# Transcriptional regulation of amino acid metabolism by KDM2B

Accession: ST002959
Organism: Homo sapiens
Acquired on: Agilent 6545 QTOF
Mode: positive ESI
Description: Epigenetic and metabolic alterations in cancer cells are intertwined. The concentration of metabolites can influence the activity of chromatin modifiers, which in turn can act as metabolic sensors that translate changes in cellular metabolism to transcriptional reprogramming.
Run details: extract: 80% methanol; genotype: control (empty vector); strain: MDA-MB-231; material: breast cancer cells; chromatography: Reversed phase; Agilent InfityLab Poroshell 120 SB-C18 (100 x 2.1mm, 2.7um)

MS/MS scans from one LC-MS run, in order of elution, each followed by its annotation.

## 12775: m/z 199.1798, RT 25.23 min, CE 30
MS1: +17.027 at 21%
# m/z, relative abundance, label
55.055, 0.035, 
57.071, 0.044, C4H9+
69.071, 0.105, C5H9+
72.045, 0.130, C3H6NO+
74.097, 1.000, C4H12N+
81.071, 0.059, C6H9+
83.086, 0.096, C6H11+
95.086, 0.051, C7H11+
97.102, 0.034, 
100.076, 0.320, C5H10NO+ (loss of C6H13N)
107.086, 0.047, C8H11+ (loss of C3H12N2O)
111.118, 0.061, C8H15+ (loss of C3H8N2O)
121.101, 0.062, C9H13+ (loss of C2H10N2O)
163.148, 0.060, 
199.181, 0.619, C11H23N2O+ precursor
Best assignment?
Likely formula C11H22N2O ([M+H]+, ion C11H23N2O+).
Chance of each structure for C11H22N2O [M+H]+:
- 3-cyclohexyl-1,1-diethylurea, CCN(CC)C(=O)NC1CCCCC1, p=0.27
- none of these, p=0.73

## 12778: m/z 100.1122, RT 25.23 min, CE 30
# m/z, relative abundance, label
55.055, 0.642, C4H7+ (loss of C2H7N)
56.050, 0.176, C3H6N+ (loss of C3H8)
58.030, 0.105, 
71.050, 0.087, 
72.045, 0.413, 
82.030, 0.175, 
83.086, 1.000, C6H11+ (loss of NH3)
Best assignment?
Likely formula C6H13N ([M+H]+, ion C6H14N+).
Chance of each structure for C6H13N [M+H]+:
- Cyclohexylamine, NC1CCCCC1, p=0.43
- none of these, p=0.57

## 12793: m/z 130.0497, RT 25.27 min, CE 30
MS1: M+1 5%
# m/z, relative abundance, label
69.918, 0.131, 
84.045, 1.000, C4H6NO+ (loss of CH2O2)
84.960, 0.079, 
86.006, 0.124, 
130.051, 0.221, C5H8NO3+ precursor
Which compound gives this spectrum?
Ion formula C5H8NO3+; adduct and structure open.
Chance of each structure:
- glutamic acid, NC(CCC(=O)O)C(=O)O as [M+H-H2O]+, p=0.30
- Pyroglutamic acid, O=C1CCC(C(=O)O)N1 as [M+H]+, p=0.18
- 4-hydroxy-2,3-dihydro-1H-pyrrole-2-carboxylic acid, O=C(O)C1CC(O)=CN1 as [M+H]+, p=0.06
- 1-formylazetidine-2-carboxylic acid, O=CN1CCC1C(=O)O as [M+H]+, p=0.03
- none of these, p=0.43

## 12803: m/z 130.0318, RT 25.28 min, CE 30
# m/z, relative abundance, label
84.045, 1.000, C4H6NO+ (loss of CH2S)
84.960, 0.075, 
86.007, 0.093, C3H4NS+ (loss of C2H4O)
102.969, 0.032, 
Annotation?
Ion formula C5H8NOS+; adduct and structure open. May be an in-source fragment.

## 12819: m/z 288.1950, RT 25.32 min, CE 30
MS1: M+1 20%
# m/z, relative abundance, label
95.050, 0.104, C6H7O+
96.892, 0.037, 
107.049, 0.174, C7H7O+
113.021, 0.036, 
119.086, 1.000, C9H11+
135.080, 0.279, C9H11O+
269.171, 0.040, 
269.926, 0.047, 
Which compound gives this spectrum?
Likely formula C18H22O2 ([M+NH4]+, ion C18H26NO2+).
Chance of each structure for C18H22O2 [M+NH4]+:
- Dicumyl peroxide, CC(C)(OOC(C)(C)c1ccccc1)c1ccccc1, p=0.10
- none of these, p=0.90

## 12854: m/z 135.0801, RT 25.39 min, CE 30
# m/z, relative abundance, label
55.935, 0.244, 
84.960, 0.423, 
90.949, 0.259, 
91.055, 0.797, C7H7+ (loss of C2H4O)
95.049, 0.419, C6H7O+ (loss of C3H4)
107.050, 1.000, C7H7O+ (loss of C2H4)
107.951, 0.244, 
135.080, 0.758, C9H11O+ precursor
Identity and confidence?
Ion formula C9H11O+; adduct and structure open.

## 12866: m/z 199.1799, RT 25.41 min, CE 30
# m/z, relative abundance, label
57.071, 0.046, C4H9+
67.055, 0.042, C5H7+
69.071, 0.073, C5H9+
71.050, 0.030, 
72.045, 0.120, C3H6NO+
74.097, 1.000, C4H12N+
81.071, 0.059, C6H9+
83.086, 0.095, C6H11+
85.065, 0.033, 
89.040, 0.031, 
89.941, 0.039, 
95.086, 0.046, C7H11+
97.102, 0.045, C7H13+
100.076, 0.295, C5H10NO+ (loss of C6H13N)
107.086, 0.065, C8H11+ (loss of C3H12N2O)
111.118, 0.073, C8H15+ (loss of C3H8N2O)
121.101, 0.058, C9H13+ (loss of C2H10N2O)
163.148, 0.057, 
181.158, 0.033, 
199.181, 0.692, C11H23N2O+ precursor
Best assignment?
Likely formula C11H22N2O ([M+H]+, ion C11H23N2O+).
Chance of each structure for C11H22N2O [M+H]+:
- 3-cyclohexyl-1,1-diethylurea, CCN(CC)C(=O)NC1CCCCC1, p=0.27
- none of these, p=0.73

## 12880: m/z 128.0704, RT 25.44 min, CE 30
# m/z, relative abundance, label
55.055, 0.282, C4H7+ (loss of C2H3NO2)
55.967, 0.187, 
71.889, 0.224, 
82.066, 0.868, C5H8N+ (loss of CH2O2)
83.086, 0.344, 
100.076, 0.490, C5H10NO+ (loss of CO)
109.029, 0.303, 
128.070, 1.000, C6H10NO2+ precursor
Annotation?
Ion formula C6H10NO2+; adduct and structure open.
Chance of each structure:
- O=C(O)C1=NCCCC1 as [M+H]+, p=0.15
- Isoguvacine, O=C(O)C1=CCNCC1 as [M+H]+, p=0.07
- O=C(O)C1CCC(O)CN1 as [M+H-H2O]+, p=0.04
- 4-Methylene-proline, C=C1CNC(C(=O)O)C1 as [M+H]+, p=0.04
- none of these, p=0.70

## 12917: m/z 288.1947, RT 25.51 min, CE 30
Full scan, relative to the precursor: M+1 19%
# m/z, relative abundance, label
72.931, 0.052, 
83.120, 0.048, 
107.049, 0.177, C7H7O+
119.085, 1.000, C9H11+
135.080, 0.306, C9H11O+
144.113, 0.048, 
Which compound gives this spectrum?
Likely formula C18H22O2 ([M+NH4]+, ion C18H26NO2+).
Chance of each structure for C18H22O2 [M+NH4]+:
- Dicumyl peroxide, CC(C)(OOC(C)(C)c1ccccc1)c1ccccc1, p=0.10
- none of these, p=0.90

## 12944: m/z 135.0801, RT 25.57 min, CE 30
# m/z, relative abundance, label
55.935, 0.478, 
84.960, 0.721, 
90.018, 0.443, 
91.055, 0.759, C7H7+ (loss of C2H4O)
95.049, 0.527, C6H7O+ (loss of C3H4)
104.949, 0.261, 
107.050, 0.996, C7H7O+ (loss of C2H4)
135.080, 1.000, C9H11O+ precursor
What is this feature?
Ion formula C9H11O+; adduct and structure open.

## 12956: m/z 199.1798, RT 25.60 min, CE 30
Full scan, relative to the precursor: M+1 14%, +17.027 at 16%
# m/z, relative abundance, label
55.055, 0.032, 
57.071, 0.045, C4H9+
69.071, 0.102, C5H9+
72.045, 0.090, C3H6NO+
74.097, 1.000, C4H12N+
81.071, 0.055, C6H9+
83.086, 0.090, C6H11+
85.065, 0.040, C5H9O+
89.041, 0.031, 
93.071, 0.035, 
95.086, 0.081, C7H11+
97.065, 0.042, C6H9O+
100.076, 0.332, C5H10NO+ (loss of C6H13N)
111.118, 0.063, C8H15+ (loss of C3H8N2O)
117.066, 0.036, 
121.101, 0.053, C9H13+ (loss of C2H10N2O)
163.148, 0.035, 
199.181, 0.628, C11H23N2O+ precursor
Identity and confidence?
Likely formula C11H22N2O ([M+H]+, ion C11H23N2O+).
Chance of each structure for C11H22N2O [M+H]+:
- 3-cyclohexyl-1,1-diethylurea, CCN(CC)C(=O)NC1CCCCC1, p=0.27
- none of these, p=0.73

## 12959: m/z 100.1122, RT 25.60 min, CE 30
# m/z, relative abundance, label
55.055, 0.796, C4H7+ (loss of C2H7N)
56.050, 0.160, C3H6N+ (loss of C3H8)
58.029, 0.096, 
59.050, 0.081, 
69.034, 0.149, 
71.050, 0.104, 
72.045, 0.323, 
82.030, 0.152, 
83.086, 1.000, C6H11+ (loss of NH3)
Identity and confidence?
Likely formula C6H13N ([M+H]+, ion C6H14N+).
Chance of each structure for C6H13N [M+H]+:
- Cyclohexylamine, NC1CCCCC1, p=0.43
- none of these, p=0.57

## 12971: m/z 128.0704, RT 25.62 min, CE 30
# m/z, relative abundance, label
55.935, 0.187, 
72.927, 0.243, 
82.066, 0.720, C5H8N+ (loss of CH2O2)
83.086, 0.369, 
100.077, 0.535, C5H10NO+ (loss of CO)
110.061, 0.193, C6H8NO+ (loss of H2O)
128.070, 1.000, C6H10NO2+ precursor
Identity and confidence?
Ion formula C6H10NO2+; adduct and structure open.

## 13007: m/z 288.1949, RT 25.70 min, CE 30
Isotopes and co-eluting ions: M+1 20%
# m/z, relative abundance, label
72.081, 0.038, 
72.930, 0.040, 
95.050, 0.094, C6H7O+
107.050, 0.189, C7H7O+
119.086, 1.000, C9H11+
120.090, 0.049, 
135.080, 0.272, C9H11O+
141.077, 0.039, 
Which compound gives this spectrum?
Ion formula C18H26NO2+; adduct and structure open. Likely class: Benzene and substituted derivatives.

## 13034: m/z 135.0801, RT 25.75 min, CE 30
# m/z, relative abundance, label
55.935, 0.501, 
79.055, 0.222, C6H7+ (loss of C3H4O)
84.960, 0.420, 
90.949, 0.238, 
91.055, 0.526, C7H7+ (loss of C2H4O)
95.049, 0.370, C6H7O+ (loss of C3H4)
107.049, 0.932, C7H7O+ (loss of C2H4)
135.080, 1.000, C9H11O+ precursor
Annotation?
Ion formula C9H11O+; adduct and structure open.

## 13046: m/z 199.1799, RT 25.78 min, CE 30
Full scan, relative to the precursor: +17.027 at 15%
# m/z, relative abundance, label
57.071, 0.049, C4H9+
69.071, 0.091, C5H9+
71.050, 0.043, C4H7O+
72.045, 0.089, C3H6NO+
74.097, 1.000, C4H12N+
81.071, 0.063, C6H9+
83.086, 0.062, C6H11+
89.041, 0.043, 
93.071, 0.039, 
95.086, 0.051, C7H11+
97.102, 0.040, 
100.076, 0.325, C5H10NO+ (loss of C6H13N)
107.086, 0.056, C8H11+ (loss of C3H12N2O)
111.118, 0.062, C8H15+ (loss of C3H8N2O)
135.117, 0.031, 
153.090, 0.039, 
163.148, 0.043, 
184.992, 0.035, 
190.125, 0.030, 
199.181, 0.655, C11H23N2O+ precursor
Annotation?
Likely formula C11H22N2O ([M+H]+, ion C11H23N2O+).
Chance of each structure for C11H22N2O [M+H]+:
- 3-cyclohexyl-1,1-diethylurea, CCN(CC)C(=O)NC1CCCCC1, p=0.27
- none of these, p=0.73

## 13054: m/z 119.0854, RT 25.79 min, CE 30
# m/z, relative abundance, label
55.935, 0.138, 
56.050, 0.093, 
56.943, 0.308, 
59.042, 0.046, 
72.082, 0.084, 
72.938, 0.179, 
74.061, 0.097, 
74.954, 0.088, 
84.077, 0.051, 
90.948, 0.221, 
91.055, 1.000, C7H7+ (loss of C2H4)
97.033, 0.062, 
98.955, 0.044, 
119.085, 0.322, C9H11+ precursor
Identity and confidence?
Ion formula C9H11+; adduct and structure open. May be an in-source fragment.

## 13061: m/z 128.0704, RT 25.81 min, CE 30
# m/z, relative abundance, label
55.042, 0.188, 
81.071, 0.171, 
82.066, 1.000, C5H8N+ (loss of CH2O2)
83.086, 0.521, 
92.966, 0.169, 
100.076, 0.289, C5H10NO+ (loss of CO)
106.856, 0.182, 
128.071, 0.874, C6H10NO2+ precursor
What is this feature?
Ion formula C6H10NO2+; adduct and structure open.
Chance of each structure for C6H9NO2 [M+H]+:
- 2-azabicyclo[3.1.0]hexan-1-yl formate, O=COC12CC1CCN2, p=0.17
- 5-methylidenepyrrolidine-2-carboxylic acid, C=C1CCC(C(=O)O)N1, p=0.07
- 3-amino-6-methylideneoxan-2-one, C=C1CCC(N)C(=O)O1, p=0.06
- none of these, p=0.70
